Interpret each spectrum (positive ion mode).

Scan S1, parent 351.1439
25-100%: m/z 164.0705 / 202.0777 / 231.1016 [C14H15O3+ (C4H8O4 lost)] / 245.1173 [C15H17O3+ (C3H6O4 lost)] / 259.0965 [C15H15O4+ (C3H8O3 lost)] / 259.1329 [C16H19O3+ (C2H4O4 lost)] / 273.1122 [C16H17O4+ (C2H6O3 lost)] / 287.1281 [C17H19O4+ (CH2O2 + H2O lost)] / 291.1228 [C16H19O5+ (C2H4O2 lost)] / 305.1388 [C17H21O5+ (CH2O2 lost)] / 319.1290 / 319.8927 / 333.1333 [C18H21O6+ (H2O lost)] / 351.1427 [precursor]
Assignment: The ion is C18H23O7+. (p = 0.98). RT 4.6 min.

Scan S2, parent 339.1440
25-100%: m/z 81.0699 [C6H9+] / 109.0647 [C7H9O+] / 114.0913 / 131.1178 / 141.0910 [C8H13O2+ (C9H10O5 lost)]
5-25%: m/z 59.0492 [C3H7O+] / 99.0804 [C6H11O+] / 202.0777 / 233.1171 [C14H17O3+ (C3H6O4 lost)] / 261.1122 [C15H17O4+ (C2H6O3 lost)] / 271.2015 / 275.1277 [C16H19O4+ (CH2O2 + H2O lost)] / 321.1331 [C17H21O6+ (H2O lost)] / 339.1427 [precursor]
Assignment: Likely formula C17H22O7 ([M+H]+, ion C17H23O7+). (p = 0.83). RT 4.6 min.

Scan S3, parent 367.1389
25-100%: m/z 201.0909 [C13H13O2+ (C5H10O6 lost)] / 202.0777 / 229.0859 [C14H13O3+ (C4H10O5 lost)] / 243.1015 [C15H15O3+ (C3H8O5 lost)] / 261.1122 [C15H17O4+ (C3H6O4 lost)] / 271.0964 [C16H15O4+ (C2H8O4 lost)] / 275.1279 [C16H19O4+ (C2H4O4 lost)] / 289.1073 [C16H17O5+ (C2H6O3 lost)] / 303.1229 [C17H19O5+ (CH2O2 + H2O lost)] / 307.1187 / 321.1336 [C17H21O6+ (CH2O2 lost)] / 335.1242 / 349.1280 [C18H21O7+ (H2O lost)] / 367.1373 [precursor]
Assignment: Likely formula C18H22O8 ([M+H]+, ion C18H23O8+). (p = 0.90). RT 4.6 min.

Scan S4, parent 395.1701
25-100%: m/z 202.0777 / 229.0860 [C14H13O3+ (C6H14O5 lost)] / 243.1016 [C15H15O3+ (C5H12O5 lost)] / 271.0965 / 271.1329 [C17H19O3+ (C3H8O5 lost)] / 285.1121 [C17H17O4+ (C3H10O4 lost)] / 303.1227 [C17H19O5+ (C3H8O3 lost)] / 317.1025 [C17H17O6+ (C3H10O2 lost)] / 335.1129 [C17H19O7+ (C3H8O lost)] / 359.1490 [C20H23O6+ (2 H2O lost)] / 363.1553 / 377.1224 / 377.1594 [C20H25O7+ (H2O lost)] / 395.1673 [precursor]
Assignment: Likely formula C20H26O8 ([M+H]+, ion C20H27O8+). (p = 0.94). RT 4.6 min.

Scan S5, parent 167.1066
25-100%: m/z 107.0855 [C8H11+ (C2H4O2 lost)] / 121.1011 / 149.0961 [C10H13O+ (H2O lost)] / 167.1066 [precursor]
5-25%: m/z 43.0178 [C2H3O+ (C8H12O lost)] / 79.0542 [C6H7+ (C4H8O2 lost)] / 81.0699 [C6H9+ (C4H6O2 lost)] / 91.0542 [C7H7+ (C3H8O2 lost)] / 93.0698 [C7H9+ (C3H6O2 lost)] / 105.0698 [C8H9+ (C2H6O2 lost)] / 109.0647 [C7H9O+ (C3H6O lost)] / 125.0960 [C8H13O+ (C2H2O lost)] / 131.0855 [C10H11+ (2 H2O lost)]
0-5%: m/z 84.9597
Assignment: The ion is C10H15O2+. (p = 1.00). RT 4.7 min.

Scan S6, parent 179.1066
25-100%: m/z 133.1012 [C10H13+ (CH2O2 lost)] / 179.1066 [precursor]
5-25%: m/z 93.0698 [C7H9+ (C4H6O2 lost)] / 105.0698 [C8H9+ (C3H6O2 lost)] / 107.0855 [C8H11+ (C3H4O2 lost)] / 119.0855 [C9H11+ (C2H4O2 lost)] / 137.0961 [C9H13O+ (C2H2O lost)] / 151.1117 [C10H15O+ (CO lost)] / 161.0961 [C11H13O+ (H2O lost)]
0-5%: m/z 43.0179 [C2H3O+ (C9H12O lost)] / 109.0647 [C7H9O+ (C4H6O lost)] / 121.0647 [C8H9O+ (C3H6O lost)] / 137.0596 [C8H9O2+ (C3H6 lost)] / 151.0753 [C9H11O2+ (C2H4 lost)]
Assignment: The ion is C11H15O2+. (p = 1.00). RT 4.7 min.

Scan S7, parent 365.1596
25-100%: m/z 202.0777 / 231.1016 [C14H15O3+ (C5H10O4 lost)] / 259.0966 [C15H15O4+ (C4H10O3 lost)] / 259.1328 [C16H19O3+ (C3H6O4 lost)] / 273.1124 [C16H17O4+ (C3H8O3 lost)] / 287.0915 [C16H15O5+ (C3H10O2 lost)] / 287.1279 [C17H19O4+ (C2H6O3 lost)] / 301.1434 [C18H21O4+ (CH2O2 + H2O lost)] / 319.1180 [C17H19O6+ (C2H6O lost)] / 319.1541 [C18H23O5+ (CH2O2 lost)] / 333.1448 / 347.1124 / 347.1490 [C19H23O6+ (H2O lost)] / 365.1584 [precursor]
Assignment: Likely formula C19H24O7 ([M+H]+, ion C19H25O7+). (p = 0.92). RT 4.7 min.

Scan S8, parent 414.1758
25-100%: m/z 202.0777 / 301.1069 [C17H17O5+ (C2H11NO4 lost)] / 319.1177 [C17H19O6+ (C2H9NO3 lost)] / 333.1332 [C18H21O6+ (CH7NO3 lost)] / 337.1283 [C17H21O7+ (C2H7NO2 lost)] / 347.1126 [C18H19O7+ (CH9NO2 lost)] / 351.1440 [C18H23O7+ (CH5NO2 lost)] / 361.1282 [C19H21O7+ (2 H2O + NH3 lost)] / 365.1231 [C18H21O8+ (CH7NO lost)] / 379.1388 [C19H23O8+ (H2O + NH3 lost)] / 379.1751 / 382.1500 [C18H24NO8+ (CH4O lost)] / 397.1498 [C19H25O9+ (NH3 lost)] / 414.1752 [precursor]
Assignment: The ion is C19H28NO9+. (p = 0.99). RT 4.7 min.

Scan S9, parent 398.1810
25-100%: m/z 202.0777 / 299.1278 [C18H19O4+ (CH9NO4 lost)] / 303.1227 [C17H19O5+ (C2H9NO3 lost)] / 317.1385 [C18H21O5+ (CH7NO3 lost)] / 320.1124 [C16H18NO6+ (C3H10O2 lost)] / 335.1490 [C18H23O6+ (CH5NO2 lost)] / 345.1334 [C19H21O6+ (2 H2O + NH3 lost)] / 363.1077 / 363.1440 [C19H23O7+ (H2O + NH3 lost)] / 366.1180 / 380.1703 [C19H26NO7+ (H2O lost)] / 381.1186 / 381.1548 [C19H25O8+ (NH3 lost)] / 398.1805 [precursor]
Assignment: The ion is C19H28NO8+. (p = 1.00). RT 4.7 min.

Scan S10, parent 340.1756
25-100%: m/z 95.0855 [C7H11+] / 175.1117 [C12H15O+ (C5H11NO5 lost)] / 203.1066 [C13H15O2+ (C4H11NO4 lost)] / 294.1700 [C16H24NO4+ (CH2O2 lost)] / 340.1755 [precursor]
5-25%: m/z 74.0237 [C2H4NO2+] / 80.0495 [C5H6N+] / 161.0961 [C11H13O+ (C6H13NO5 lost)] / 202.0777 / 202.1226 [C13H16NO+ (C4H10O5 lost)] / 207.1379 [C13H19O2+ (C4H7NO4 lost)] / 234.1488 [C14H20NO2+ (C3H6O4 lost)] / 262.1438 [C15H20NO3+ (C2H6O3 lost)] / 308.1491 [C16H22NO5+ (CH4O lost)]
Assignment: Likely formula C17H25NO6 ([M+H]+, ion C17H26NO6+). Class: Carboxylic acids and derivatives. (p = 0.97). RT 4.7 min.

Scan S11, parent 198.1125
25-100%: m/z 124.0757 [C7H10NO+ (C3H6O2 lost)] / 138.0913 [C8H12NO+ (C2H4O2 lost)] / 198.1125 [precursor]
5-25%: m/z 166.0863 [C9H12NO2+ (CH4O lost)] / 180.1100
0-5%: m/z 95.0855 / 136.1202 / 152.1070 / 170.1176 / 180.1023
Assignment: Likely formula C10H15NO3 ([M+H]+, ion C10H16NO3+). (p = 0.73). RT 4.7 min.

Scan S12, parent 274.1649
25-100%: m/z 101.0597 [C5H9O2+ (C8H15NO3 lost)] / 111.0440 [C6H7O2+ (C7H17NO3 lost)] / 111.0804 [C7H11O+ (C6H13NO4 lost)] / 113.0597 [C6H9O2+ (C7H15NO3 lost)] / 193.1223 [C12H17O2+ (CH7NO3 lost)] / 211.1329 [C12H19O3+ (CH5NO2 lost)] / 221.1173 [C13H17O3+ (2 H2O + NH3 lost)] / 239.1278 [C13H19O4+ (H2O + NH3 lost)] / 257.1384 [C13H21O5+ (NH3 lost)]
5-25%: m/z 109.0648 [C7H9O+ (C6H15NO4 lost)] / 151.1118 [C10H15O+ (C3H9NO4 lost)] / 169.1224 [C10H17O2+ (C3H7NO3 lost)] / 175.1118 [C12H15O+ (CH9NO4 lost)] / 203.1067 [C13H15O2+ (H9NO3 lost)]
Assignment: The ion is C13H24NO5+. (p = 1.00). RT 4.7 min.

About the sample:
Mass spectrometer: Orbitrap Exploris 120
Preparation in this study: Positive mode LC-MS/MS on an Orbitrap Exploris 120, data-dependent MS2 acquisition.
This injection: method: positive mode, MS2, Orbitrap Exploris 120; material: algal extract mixed with marine dissolved organic matter
Dataset: DOM Interlab LCMS Study - Lab 19
MassIVE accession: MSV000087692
